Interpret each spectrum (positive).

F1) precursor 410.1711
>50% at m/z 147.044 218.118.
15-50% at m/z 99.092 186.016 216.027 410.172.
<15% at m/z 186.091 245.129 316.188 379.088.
Unknown. RT 2.8 min.

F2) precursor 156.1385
>50% at m/z 85.065 [C5H9O+ (loss of C4H9N)] 110.071.
<15% at m/z 95.060 156.139 [C9H18NO+ (precursor)].
Ion formula C9H18NO+; adduct and structure open. (p = 0.97). RT 2.9 min.

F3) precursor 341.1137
>50% at m/z 295.107 [C17H15N2O3+ (loss of CH2O2)] 313.118 [C17H17N2O4+ (loss of CO)] 341.114 [C18H17N2O5+ (precursor)].
15-50% at m/z 103.054 [C8H7+] 130.065 [C9H8N+] 131.049 [C9H7O+] 166.050 [C8H8NO3+] 267.113 [C16H15N2O2+ (loss of C2H2O3)] 269.128 [C16H17N2O2+ (loss of C2O3)].
<15% at m/z 125.071 [C6H9N2O+].
Best ion formula, uncertain: C18H17N2O5+. (p = 0.56). RT 3.0 min.

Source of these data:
Sample origin: Zea mays
Instrument: Q-Exactive
Preparation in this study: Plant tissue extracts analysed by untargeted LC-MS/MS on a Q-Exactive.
Treatment: uninoculated control
Material: sprout
Time: time point T4
Dataset: Corn Time Laps II
Tags: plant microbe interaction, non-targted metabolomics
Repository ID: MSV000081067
